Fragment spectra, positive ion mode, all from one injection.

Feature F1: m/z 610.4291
151.0744 | 100 (C9H11O2+); 91.0564 | 10; 141.0172 | 10 (C6H5O4+); 355.0696 | 10; 73.0463 | 9; 69.0692 | 9 (C5H9+); 285.0087 | 9; 57.0694 | 8 (C4H9+); 83.0850 | 8 (C6H11+); 299.0620 | 7; 239.0943 | 7; 111.1162 | 6 (C8H15+); 175.0739 | 6 (C11H11O2+); 417.3740 | 6
Call: Ion C34H60NO8+, likely [M+NH4]+ of C34H56O8; structure open. Class: Prenol lipids. tR 14.9 min.
Ranked candidates for C34H56O8 [M+NH4]+: Cc1c(OC2OC(C(=O)O)C(O)C(O)C2O)cc2c(c1C)OC(C)(CCCC(C)CCCC(C)CCCC(C)C)CC2 (in silico) 0.11; not listed 0.89

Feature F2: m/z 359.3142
95.0847 | 100 (C7H11+); 81.0691 | 89 (C6H9+); 133.1002 | 86 (C10H13+); 119.0846 | 76 (C9H11+); 161.1314 | 66 (C12H17+); 147.1158 | 61 (C11H15+); 67.0536 | 61 (C5H7+); 121.1002 | 60 (C9H13+); 109.1002 | 60 (C8H13+); 105.0690 | 50 (C8H9+); 175.1471 | 50 (C13H19+); 93.0690 | 50 (C7H9+); 135.1159 | 47 (C10H15+); 57.0694 | 46 (C4H9+)
Call: Level 3: related to MG 16:1, with +C2H6 (+30.0470 Da). That gives C21H42O4 ([M+H]+). The formula is firmer than the structure. tR 15.1 min.

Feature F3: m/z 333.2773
67.0537 | 100 (C5H7+); 81.0692 | 98 (C6H9+); 121.1005 | 92 (C9H13+); 93.0692 | 87 (C7H9+); 95.0848 | 86 (C7H11+); 289.2426 | 86; 122.1037 | 84; 107.0848 | 68 (C8H11+); 119.0847 | 61 (C9H11+); 94.0726 | 54; 247.2324 | 53; 120.0880 | 50; 79.0536 | 49 (C6H7+); 134.1037 | 46
Call: Composition C22H37O2+; not identified further. tR 14.9 min.

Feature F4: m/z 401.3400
401.3392 | 100 (precursor); 95.0845 | 27 (C7H11+); 81.0690 | 27 (C6H9+); 383.3293 | 15 (C27H43O+); 109.1001 | 13 (C8H13+); 341.1290 | 12; 69.0692 | 10 (C5H9+); 172.9410 | 10; 175.1103 | 10 (C12H15O+); 365.3179 | 9 (C27H41+); 107.0842 | 9 (C8H11+); 71.0848 | 9 (C5H11+); 154.9308 | 8; 159.1154 | 8 (C12H15+)
Call: Composition C27H45O2+; not identified further. Class: Steroids and steroid derivatives. tR 15.1 min.

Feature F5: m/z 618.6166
339.2492 | 100; 264.2674 | 46 (C18H34N+); 250.2518 | 39 (C17H32N+); 337.2335 | 11; 282.2776 | 7 (C18H36NO+); 338.2365 | 7; 268.2625 | 6 (C17H34NO+); 81.0692 | 5 (C6H9+); 95.0848 | 5 (C7H11+); 252.2673 | 4 (C17H34N+); 69.0694 | 4; 67.0537 | 4; 238.2516 | 4; 57.0695 | 4
Call: Fragments are those of a ceramide. Mass fits Cer 41:1;O2, C41H81NO3, as [M+H-H2O]+. Only the total of carbons and double bonds is known. tR 14.8 min.

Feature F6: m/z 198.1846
55.0538 | 100 (C4H7+); 83.0849 | 89 (C6H11+); 69.0693 | 75 (C5H9+); 57.0694 | 54 (C4H9+); 97.1004 | 45 (C7H13+); 198.1843 | 35 (precursor); 163.1474 | 29 (C12H19+); 81.0692 | 26 (C6H9+); 86.0957 | 21 (C5H12N+); 139.0145 | 21; 107.0848 | 20 (C8H11+); 95.0848 | 18 (C7H11+); 111.0796 | 16 (C7H11O+); 86.0594 | 16 (C4H8NO+)
Call: Composition C12H24NO+; not identified further. tR 15.0 min.
Ranked candidates for C12H23NO [M+H]+: Azacyclotridecan-2-one, O=C1CCCCCCCCCCCN1 0.44; not listed 0.56

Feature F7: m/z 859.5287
283.0180 | 100 (C6H13NaO9P+); 95.0847 | 16 (C7H11+); 81.0691 | 13 (C6H9+); 57.0694 | 11 (C4H9+); 71.0849 | 9 (C5H11+); 535.3387 | 8; 577.5188 | 8; 83.0849 | 8 (C6H11+); 67.0536 | 8 (C5H7+); 203.0513 | 8 (C6H12NaO6+); 109.1004 | 7 (C8H13+); 69.0692 | 6 (C5H9+); 265.0068 | 6 (C6H11NaO8P+); 85.1003 | 5 (C6H13+)
Call: Ion C43H81NaO13P+, likely [M+Na]+ of C43H81O13P; structure open. Class: Glycerophospholipids. tR 14.9 min.

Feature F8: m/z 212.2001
69.0693 | 100 (C5H9+); 55.0538 | 97 (C4H7+); 83.0848 | 70 (C6H11+); 57.0694 | 64 (C4H9+); 97.1004 | 58 (C7H13+); 212.1998 | 39 (precursor); 95.0848 | 33 (C7H11+); 71.0849 | 25 (C5H11+); 177.1627 | 25 (C13H21+); 100.0749 | 23 (C5H10NO+); 121.1003 | 22; 81.0692 | 21 (C6H9+); 114.0905 | 19 (C6H12NO+); 97.0640 | 18 (C6H9O+)
Call: Composition C13H26NO+; not identified further. tR 14.9 min.

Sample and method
Species: Homo sapiens
Acquired on: Orbitrap Fusion Lumos
Extract: cold ethanol protein precipitation
Material: plasma (NIST SRM 1950)
Method: C18 HSS T3, positive mode
Title: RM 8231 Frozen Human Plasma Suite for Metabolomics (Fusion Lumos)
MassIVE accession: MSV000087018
